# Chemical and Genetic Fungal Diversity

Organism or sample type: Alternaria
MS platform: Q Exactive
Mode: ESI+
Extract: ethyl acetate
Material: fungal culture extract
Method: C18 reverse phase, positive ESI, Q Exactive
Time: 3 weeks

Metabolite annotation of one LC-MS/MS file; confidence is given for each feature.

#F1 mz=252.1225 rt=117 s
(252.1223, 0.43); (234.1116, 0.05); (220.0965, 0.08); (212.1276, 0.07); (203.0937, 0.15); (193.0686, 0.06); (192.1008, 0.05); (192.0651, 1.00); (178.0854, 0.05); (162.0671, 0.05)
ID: The ion is C13H18NO4+.
Peak formulas, by exact mass: 252.1223: precursor; 234.1116: C13H16NO3+ loss of H2O; 220.0965: C12H14NO3+ loss of CH4O; 203.0937: C12H13NO2+•; 192.1008: C11H14NO2+ loss of C2H4O2; 192.0651: C10H10NO3+ loss of C3H8O; 178.0854: C10H12NO2+ loss of C3H6O2

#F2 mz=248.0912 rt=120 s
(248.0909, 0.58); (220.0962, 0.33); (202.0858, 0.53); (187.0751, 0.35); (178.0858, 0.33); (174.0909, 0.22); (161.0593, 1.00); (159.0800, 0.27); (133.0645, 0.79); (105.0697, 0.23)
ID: The ion is C13H14NO4+.
Peak formulas, by exact mass: 248.0909: precursor; 220.0962: C12H14NO3+ loss of CO; 202.0858: C12H12NO2+ loss of CH2O2; 187.0751: C12H11O2+ loss of CH3NO2; 178.0858: C10H12NO2+ loss of C3H2O2; 174.0909: C11H12NO+ loss of C2H2O3; 161.0593: C10H9O2+ loss of C3H5NO2; 159.0800: C11H11O+ loss of C2H3NO3; 133.0645: C9H9O+ loss of C4H5NO3; 105.0697: C8H9+ loss of C5H5NO4

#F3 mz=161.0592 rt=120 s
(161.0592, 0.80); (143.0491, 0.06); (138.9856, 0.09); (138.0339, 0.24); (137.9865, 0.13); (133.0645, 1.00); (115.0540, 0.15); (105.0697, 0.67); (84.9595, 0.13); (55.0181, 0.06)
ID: The ion is C10H9O2+.
Peak formulas, by exact mass: 161.0592: precursor; 143.0491: C10H7O+ loss of H2O; 133.0645: C9H9O+ loss of CO; 115.0540: C9H7+ loss of CH2O2; 105.0697: C8H9+ loss of C2O2; 55.0181: C3H3O+ loss of C7H6O

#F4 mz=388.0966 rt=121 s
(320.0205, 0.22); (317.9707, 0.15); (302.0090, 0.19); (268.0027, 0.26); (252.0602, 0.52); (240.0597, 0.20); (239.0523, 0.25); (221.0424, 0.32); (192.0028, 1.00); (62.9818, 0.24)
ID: Unassigned.

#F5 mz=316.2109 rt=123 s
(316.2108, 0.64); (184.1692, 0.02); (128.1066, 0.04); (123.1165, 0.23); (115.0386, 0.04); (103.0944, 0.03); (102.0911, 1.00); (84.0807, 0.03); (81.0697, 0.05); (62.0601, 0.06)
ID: C16H30NO5+; most likely C16H29NO5 as [M+H]+. No structure assigned. Class: Fatty Acyls.
Chance of each structure for C16H29NO5 [M+H]+: 0.11 COC(=O)CCC(=O)OCCN1C(C)(C)CC(O)CC1(C)C; 0.03 CC1(C)CC(OC(=O)CCCC(=O)O)CC(C)(C)N1CCO (in silico); 0.03 COC(=O)CCC(=O)OC1CC(C)(C)N(CCO)C(C)(C)C1 (in silico); 0.83 not listed
Peak formulas, by exact mass: 316.2108: precursor; 123.1165: C9H15+ loss of C7H15NO5; 115.0386: C5H7O3+; 102.0911: C5H12NO+; 81.0697: C6H9+; 62.0601: C2H8NO+

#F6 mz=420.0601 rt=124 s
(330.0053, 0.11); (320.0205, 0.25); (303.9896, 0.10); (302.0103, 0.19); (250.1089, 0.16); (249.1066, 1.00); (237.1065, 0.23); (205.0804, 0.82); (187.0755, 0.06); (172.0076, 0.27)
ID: No confident match or formula.

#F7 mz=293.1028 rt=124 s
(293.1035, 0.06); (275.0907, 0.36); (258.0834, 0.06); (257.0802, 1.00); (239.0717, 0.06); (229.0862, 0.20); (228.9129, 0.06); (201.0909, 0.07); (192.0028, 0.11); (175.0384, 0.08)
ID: Altenuene, COc1cc(O)c2c(c1)C1=CC(O)C(O)CC1(C)OC2=O; C15H16O6, [M+H]+. No standard was run.
Chance of each structure for C15H16O6 [M+H]+: 0.90 Altenuene, COc1cc(O)c2c(c1)C1=CC(O)C(O)CC1(C)OC2=O; 0.10 not listed
Peak formulas, by exact mass: 293.1035: precursor; 275.0907: C15H15O5+ loss of H2O; 257.0802: C15H13O4+ loss of 2 H2O; 229.0862: C14H13O3+ loss of CH2O2 + H2O; 201.0909: C13H13O2+ loss of C2H4O4; 175.0384: C10H7O3+ loss of C5H10O3

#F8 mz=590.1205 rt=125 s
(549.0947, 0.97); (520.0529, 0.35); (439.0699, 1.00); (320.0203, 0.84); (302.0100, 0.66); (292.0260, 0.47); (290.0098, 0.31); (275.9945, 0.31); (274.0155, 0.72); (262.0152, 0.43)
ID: Not annotated.

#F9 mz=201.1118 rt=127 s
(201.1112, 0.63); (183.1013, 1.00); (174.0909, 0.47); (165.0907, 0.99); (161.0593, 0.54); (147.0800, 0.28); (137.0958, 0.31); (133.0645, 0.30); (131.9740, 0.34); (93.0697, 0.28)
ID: The ion is C10H17O4+.
Peak formulas, by exact mass: 201.1112: precursor; 183.1013: C10H15O3+ loss of H2O; 165.0907: C10H13O2+ loss of 2 H2O; 147.0800: C10H11O+ loss of 3 H2O; 137.0958: C9H13O+ loss of CH2O2 + H2O; 133.0645: C9H9O+ loss of CH8O3; 93.0697: C7H9+ loss of C3H8O4

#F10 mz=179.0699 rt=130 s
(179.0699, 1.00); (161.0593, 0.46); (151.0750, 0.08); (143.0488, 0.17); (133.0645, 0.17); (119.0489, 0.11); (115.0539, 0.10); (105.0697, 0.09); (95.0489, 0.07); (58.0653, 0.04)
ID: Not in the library, but it fragments like Asperochrin F (CC1OC(=O)c2c(ccc(O)c2O)C1O) offset by -31.9898 = -O2. (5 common, 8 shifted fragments) Ion C10H11O3+, neutral C10H10O3. The formula is firmer than the structure.
Peak formulas, by exact mass: 179.0699: precursor; 161.0593: C10H9O2+ loss of H2O; 143.0488: C10H7O+ loss of 2 H2O; 133.0645: C9H9O+ loss of CH2O2; 119.0489: C8H7O+ loss of C2H4O2; 115.0539: C9H7+ loss of CH2O2 + H2O; 105.0697: C8H9+ loss of C2H2O3

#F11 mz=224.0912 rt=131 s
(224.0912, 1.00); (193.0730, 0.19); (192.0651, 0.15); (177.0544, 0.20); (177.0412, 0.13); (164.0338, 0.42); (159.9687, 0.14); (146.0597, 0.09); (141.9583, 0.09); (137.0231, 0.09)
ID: The ion is C11H14NO4+.
Peak formulas, by exact mass: 224.0912: precursor; 193.0730: C10H11NO3+•; 192.0651: C10H10NO3+ loss of CH4O; 177.0544: C10H9O3+ loss of CH5NO; 177.0412: C9H7NO3+•; 164.0338: C8H6NO3+ loss of C3H8O; 146.0597: C9H8NO+ loss of C2H6O3; 137.0231: C7H5O3+ loss of C4H9NO

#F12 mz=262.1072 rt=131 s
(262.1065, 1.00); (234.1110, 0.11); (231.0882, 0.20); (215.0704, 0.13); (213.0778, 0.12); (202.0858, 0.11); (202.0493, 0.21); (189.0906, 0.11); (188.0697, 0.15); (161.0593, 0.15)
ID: Level 4: C14H15NO4 | [M+H]+.
Peak formulas, by exact mass: 262.1065: precursor; 231.0882: C13H13NO3+•; 215.0704: C13H11O3+ loss of CH5NO; 213.0778: C13H11NO2+•; 202.0858: C12H12NO2+ loss of C2H4O2; 202.0493: C11H8NO3+ loss of C3H8O; 189.0906: C12H13O2+ loss of C2H3NO2; 188.0697: C11H10NO2+ loss of C3H6O2; 161.0593: C10H9O2+ loss of C4H7NO2

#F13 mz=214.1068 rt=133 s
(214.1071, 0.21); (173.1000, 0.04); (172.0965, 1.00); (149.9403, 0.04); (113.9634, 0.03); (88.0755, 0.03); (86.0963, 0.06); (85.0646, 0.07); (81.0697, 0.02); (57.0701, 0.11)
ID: C10H16NO4+; most likely C10H15NO4 as [M+H]+. No structure assigned.
Peak formulas, by exact mass: 214.1071: precursor; 172.0965: C8H14NO3+ loss of C2H2O; 86.0963: C5H12N+ loss of C5H4O4; 85.0646: C5H9O+ loss of C5H7NO3; 57.0701: C4H9+ loss of C6H7NO4

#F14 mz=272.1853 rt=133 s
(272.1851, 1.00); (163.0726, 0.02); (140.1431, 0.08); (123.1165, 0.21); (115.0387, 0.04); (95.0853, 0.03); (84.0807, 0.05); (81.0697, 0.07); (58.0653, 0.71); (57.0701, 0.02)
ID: C14H26NO4+; most likely C14H25NO4 as [M+H]+. No structure assigned.
Chance of each structure for C14H25NO4 [M+H]+: 0.25 COC(=O)CCC(=O)OC1CC(C)(C)NC(C)(C)C1; 0.23 CC1(C)CC(OC(=O)CCCC(=O)O)CC(C)(C)N1; 0.04 CC(CC(=O)OC1CC(C)(C)NC(C)(C)C1)C(=O)O; 0.48 not listed
Peak formulas, by exact mass: 272.1851: precursor; 140.1431: C9H18N+ loss of C5H8O4; 123.1165: C9H15+ loss of C5H11NO4; 115.0387: C5H7O3+ loss of C9H19NO; 95.0853: C7H11+ loss of C7H15NO4; 84.0807: C5H10N+ loss of C9H16O4; 81.0697: C6H9+ loss of C8H17NO4; 58.0653: C3H8N+

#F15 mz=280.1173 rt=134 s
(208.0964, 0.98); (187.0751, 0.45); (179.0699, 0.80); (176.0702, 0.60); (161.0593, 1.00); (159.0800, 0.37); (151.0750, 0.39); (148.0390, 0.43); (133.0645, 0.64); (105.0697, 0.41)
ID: The ion is C14H18NO5+.
Chance of each structure: 0.32 C=C1C(O)C2(C(=O)N1OC)C(=CCC)C=CC(=O)C2O as [M+H]+; 0.08 CCC=C1C=CC(=O)C(O)C12C(=O)N(OC)C1(C)OC21 as [M+H]+; 0.04 CC=CC1C=CC(=O)C(O)C12C(=O)N(OC)C(C)(O)C2O as [M+H-H2O]+; 0.56 not listed
Peak formulas, by exact mass: 208.0964: C11H14NO3+ loss of C3H4O2; 187.0751: C12H11O2+ loss of C2H7NO3; 179.0699: C10H11O3+ loss of C4H7NO2; 176.0702: C10H10NO2+ loss of C4H8O3; 161.0593: C10H9O2+ loss of C4H9NO3; 159.0800: C11H11O+ loss of C3H7NO4; 151.0750: C9H11O2+ loss of C5H7NO3; 148.0390: C8H6NO2+ loss of C6H12O3; 133.0645: C9H9O+ loss of C5H9NO4; 105.0697: C8H9+ loss of C6H9NO5

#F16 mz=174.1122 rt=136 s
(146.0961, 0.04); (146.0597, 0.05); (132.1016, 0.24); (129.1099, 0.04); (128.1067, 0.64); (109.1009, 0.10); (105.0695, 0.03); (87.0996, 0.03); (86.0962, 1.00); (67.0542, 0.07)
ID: Putatively N-acetyl-l-leucine (C8H15NO3, [M+H]+): CC(=O)NC(CC(C)C)C(=O)O The spectrum does not separate it from N-Acetyl-D-allo-isoleucine (CCC(C)C(N=C(C)O)C(=O)O).
Peak formulas, by exact mass: 132.1016: C6H14NO2+ loss of C2H2O; 128.1067: C7H14NO+ loss of CH2O2; 86.0962: C5H12N+ loss of C3H4O3

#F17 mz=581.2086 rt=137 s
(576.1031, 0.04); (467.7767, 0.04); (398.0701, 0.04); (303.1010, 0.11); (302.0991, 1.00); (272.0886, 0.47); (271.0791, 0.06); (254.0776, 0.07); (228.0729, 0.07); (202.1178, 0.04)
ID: The ion is C28H34N2NaO10+. Another ion of the same compound would help confirm this.
Peak formulas, by exact mass: 302.0991: C14H17NNaO5+; 272.0886: C13H15NNaO4+; 271.0791: C10H16NaO7+; 254.0776: C13H13NNaO3+

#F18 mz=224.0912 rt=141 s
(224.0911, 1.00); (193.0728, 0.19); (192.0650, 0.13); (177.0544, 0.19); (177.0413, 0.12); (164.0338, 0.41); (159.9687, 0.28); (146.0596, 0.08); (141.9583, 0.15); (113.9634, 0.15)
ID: The ion is C11H14NO4+.
Peak formulas, by exact mass: 224.0911: precursor; 193.0728: C10H11NO3+•; 192.0650: C10H10NO3+ loss of CH4O; 177.0544: C10H9O3+ loss of CH5NO; 177.0413: C9H7NO3+•; 164.0338: C8H6NO3+ loss of C3H8O; 146.0596: C9H8NO+ loss of C2H6O3

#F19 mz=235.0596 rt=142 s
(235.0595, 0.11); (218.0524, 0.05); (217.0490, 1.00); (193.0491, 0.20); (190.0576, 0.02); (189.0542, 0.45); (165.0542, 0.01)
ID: C12H11O5+; most likely C12H10O5 as [M+H]+. No structure assigned.
Chance of each structure for C12H10O5 [M+H]+: 0.12 Cc1cc(=O)c2c(CC(=O)O)cc(O)cc2o1; 0.08 Anhydrobrazilic Acid, COc1ccc2c(=O)c(CC(=O)O)coc2c1; 0.04 6-acetyl-5,7-dihydroxy-2-methylchromen-4-one, CC(=O)c1c(O)cc2oc(C)cc(=O)c2c1O; 0.76 not listed
Peak formulas, by exact mass: 235.0595: precursor; 217.0490: C12H9O4+ loss of H2O; 193.0491: C10H9O4+ loss of C2H2O; 189.0542: C11H9O3+ loss of CH2O2

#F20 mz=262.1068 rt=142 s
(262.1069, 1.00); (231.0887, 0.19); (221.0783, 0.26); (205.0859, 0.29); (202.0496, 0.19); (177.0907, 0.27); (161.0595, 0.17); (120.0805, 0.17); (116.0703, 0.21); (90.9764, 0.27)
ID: The ion is C14H16NO4+.
Peak formulas, by exact mass: 262.1069: precursor; 231.0887: C13H13NO3+•; 205.0859: C12H13O3+ loss of C2H3NO; 202.0496: C11H8NO3+ loss of C3H8O; 177.0907: C11H13O2+ loss of C3H3NO2; 161.0595: C10H9O2+ loss of C4H7NO2; 120.0805: C8H10N+ loss of C6H6O4; 116.0703: C5H10NO2+ loss of C9H6O2

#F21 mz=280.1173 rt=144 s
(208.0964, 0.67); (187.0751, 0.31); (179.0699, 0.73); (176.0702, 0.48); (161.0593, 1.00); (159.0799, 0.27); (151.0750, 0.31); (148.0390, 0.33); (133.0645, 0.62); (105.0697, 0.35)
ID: The ion is C14H18NO5+.
Peak formulas, by exact mass: 208.0964: C11H14NO3+ loss of C3H4O2; 187.0751: C12H11O2+ loss of C2H7NO3; 179.0699: C10H11O3+ loss of C4H7NO2; 176.0702: C10H10NO2+ loss of C4H8O3; 161.0593: C10H9O2+ loss of C4H9NO3; 159.0799: C11H11O+ loss of C3H7NO4; 151.0750: C9H11O2+ loss of C5H7NO3; 148.0390: C8H6NO2+ loss of C6H12O3; 133.0645: C9H9O+ loss of C5H9NO4; 105.0697: C8H9+ loss of C6H9NO5

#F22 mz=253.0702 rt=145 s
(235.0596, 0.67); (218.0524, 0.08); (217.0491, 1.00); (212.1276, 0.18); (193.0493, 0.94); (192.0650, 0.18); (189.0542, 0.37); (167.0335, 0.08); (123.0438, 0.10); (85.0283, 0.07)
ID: C12H13O6+; most likely C12H12O6 as [M+H]+. No structure assigned.
Peak formulas, by exact mass: 235.0596: C12H11O5+ loss of H2O; 217.0491: C12H9O4+ loss of 2 H2O; 193.0493: C10H9O4+ loss of C2H4O2; 189.0542: C11H9O3+ loss of CH2O2 + H2O; 167.0335: C8H7O4+ loss of C4H6O2; 123.0438: C7H7O2+ loss of C5H6O4; 85.0283: C4H5O2+ loss of C8H8O4

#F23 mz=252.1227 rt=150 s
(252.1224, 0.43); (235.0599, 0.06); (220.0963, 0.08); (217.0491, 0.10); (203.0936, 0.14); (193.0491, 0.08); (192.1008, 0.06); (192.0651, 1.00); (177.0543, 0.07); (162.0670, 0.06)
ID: The ion is C13H18NO4+.
Peak formulas, by exact mass: 252.1224: precursor; 220.0963: C12H14NO3+ loss of CH4O; 203.0936: C12H13NO2+•; 193.0491: C10H9O4+ loss of C3H9N; 192.1008: C11H14NO2+ loss of C2H4O2; 192.0651: C10H10NO3+ loss of C3H8O; 177.0543: C10H9O3+ loss of C3H9NO

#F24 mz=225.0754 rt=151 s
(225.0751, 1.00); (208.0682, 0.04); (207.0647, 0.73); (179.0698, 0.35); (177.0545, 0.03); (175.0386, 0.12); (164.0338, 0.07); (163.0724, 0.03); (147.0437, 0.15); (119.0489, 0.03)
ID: C11H13O5+; most likely C11H12O5 as [M+H]+. No structure assigned.
Peak formulas, by exact mass: 225.0751: precursor; 207.0647: C11H11O4+ loss of H2O; 179.0698: C10H11O3+ loss of CH2O2; 177.0545: C10H9O3+ loss of CH4O2; 175.0386: C10H7O3+ loss of CH6O2; 147.0437: C9H7O2+ loss of C2H6O3; 119.0489: C8H7O+ loss of C3H6O4

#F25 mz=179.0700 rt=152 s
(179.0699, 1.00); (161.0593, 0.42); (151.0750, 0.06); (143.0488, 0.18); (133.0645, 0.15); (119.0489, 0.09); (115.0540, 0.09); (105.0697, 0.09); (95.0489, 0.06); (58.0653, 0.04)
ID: C10H11O3+; most likely C10H10O3 as [M+H]+. No structure assigned.
Peak formulas, by exact mass: 179.0699: precursor; 161.0593: C10H9O2+ loss of H2O; 151.0750: C9H11O2+ loss of CO; 143.0488: C10H7O+ loss of 2 H2O; 133.0645: C9H9O+ loss of CH2O2; 119.0489: C8H7O+ loss of C2H4O2; 115.0540: C9H7+ loss of CH2O2 + H2O; 105.0697: C8H9+ loss of C2H2O3; 95.0489: C6H7O+ loss of C4H4O2

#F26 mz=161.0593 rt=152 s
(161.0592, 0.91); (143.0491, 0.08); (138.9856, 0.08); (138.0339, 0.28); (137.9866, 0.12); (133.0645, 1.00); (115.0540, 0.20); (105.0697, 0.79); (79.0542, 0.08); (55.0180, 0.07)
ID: The ion is C10H9O2+.
Peak formulas, by exact mass: 161.0592: precursor; 143.0491: C10H7O+ loss of H2O; 133.0645: C9H9O+ loss of CO; 115.0540: C9H7+ loss of CH2O2; 105.0697: C8H9+ loss of C2O2; 79.0542: C6H7+ loss of C4H2O2; 55.0180: C3H3O+ loss of C7H6O

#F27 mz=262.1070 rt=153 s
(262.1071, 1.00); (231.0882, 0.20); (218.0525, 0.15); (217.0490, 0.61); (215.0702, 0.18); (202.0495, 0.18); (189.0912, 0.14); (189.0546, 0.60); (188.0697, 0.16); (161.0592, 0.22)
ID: The ion is C14H16NO4+.
Peak formulas, by exact mass: 262.1071: precursor; 231.0882: C13H13NO3+•; 217.0490: C12H9O4+ loss of C2H7N; 215.0702: C13H11O3+ loss of CH5NO; 202.0495: C11H8NO3+ loss of C3H8O; 189.0912: C12H13O2+ loss of C2H3NO2; 189.0546: C11H9O3+ loss of C3H7NO; 188.0697: C11H10NO2+ loss of C3H6O2; 161.0592: C10H9O2+ loss of C4H7NO2

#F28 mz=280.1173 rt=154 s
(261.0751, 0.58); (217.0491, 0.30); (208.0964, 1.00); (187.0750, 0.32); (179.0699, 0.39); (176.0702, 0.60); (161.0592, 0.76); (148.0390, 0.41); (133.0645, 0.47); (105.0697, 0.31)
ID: The ion is C14H18NO5+.
Chance of each structure: 0.32 C=C1C(O)C2(C(=O)N1OC)C(=CCC)C=CC(=O)C2O as [M+H]+; 0.08 CCC=C1C=CC(=O)C(O)C12C(=O)N(OC)C1(C)OC21 as [M+H]+; 0.04 CC=CC1C=CC(=O)C(O)C12C(=O)N(OC)C(C)(O)C2O as [M+H-H2O]+; 0.56 not listed
Peak formulas, by exact mass: 217.0491: C12H9O4+ loss of C2H9NO; 208.0964: C11H14NO3+ loss of C3H4O2; 187.0750: C12H11O2+ loss of C2H7NO3; 179.0699: C10H11O3+ loss of C4H7NO2; 176.0702: C10H10NO2+ loss of C4H8O3; 161.0592: C10H9O2+ loss of C4H9NO3; 148.0390: C8H6NO2+ loss of C6H12O3; 133.0645: C9H9O+ loss of C5H9NO4; 105.0697: C8H9+ loss of C6H9NO5

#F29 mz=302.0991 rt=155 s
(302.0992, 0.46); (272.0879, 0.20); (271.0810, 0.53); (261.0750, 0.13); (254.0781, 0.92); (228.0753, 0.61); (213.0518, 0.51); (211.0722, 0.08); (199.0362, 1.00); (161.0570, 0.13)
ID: C14H17NNaO5+; most likely C14H17NO5 as [M+Na]+. No structure assigned.
Chance of each structure for C14H17NO5 [M+Na]+: 0.24 C=C1C(O)C2(C(=O)N1OC)C(=CCC)C=CC(=O)C2O; 0.08 CCC=C1C=CC(=O)C(O)C12C(=O)N(OC)C1(C)OC21; 0.03 C=C1C2OC3(O)CC4OC3C2(C(=O)N1OC)C4C=CC; 0.65 not listed
Peak formulas, by exact mass: 302.0992: precursor; 272.0879: C13H15NNaO4+ loss of CH2O; 271.0810: C13H14NNaO4+•; 261.0750: C14H13O5+ loss of H4NNa; 254.0781: C13H13NNaO3+ loss of CH4O2; 228.0753: C12H13NaO3+•; 213.0518: C11H10NaO3+ loss of C3H7NO2; 211.0722: C12H12NaO2+ loss of C2H5NO3; 199.0362: C10H8NaO3+ loss of C4H9NO2; 161.0570: C8H10NaO2+ loss of C6H7NO3

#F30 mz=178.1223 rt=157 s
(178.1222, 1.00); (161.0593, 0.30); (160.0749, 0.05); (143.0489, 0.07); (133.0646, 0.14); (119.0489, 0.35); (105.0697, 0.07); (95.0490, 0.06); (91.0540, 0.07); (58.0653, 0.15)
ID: The ion is C11H16NO+.
Chance of each structure for C11H16NO [M]+: 0.25 (2-formylphenyl)methyl-trimethylazanium, C[N+](C)(C)Cc1ccccc1C=O; 0.04 trimethyl(phenacyl)azanium, C[N+](C)(C)CC(=O)c1ccccc1; 0.03 (3-formylphenyl)methyl-trimethylazanium, C[N+](C)(C)Cc1cccc(C=O)c1; 0.68 not listed
Peak formulas, by exact mass: 178.1222: precursor; 133.0646: C9H9O+ loss of C2H7N; 119.0489: C8H7O+ loss of C3H9N; 105.0697: C8H9+ loss of C3H7NO; 95.0490: C6H7O+ loss of C5H9N; 91.0540: C7H7+ loss of C4H9NO; 58.0653: C3H8N+ loss of C8H8O
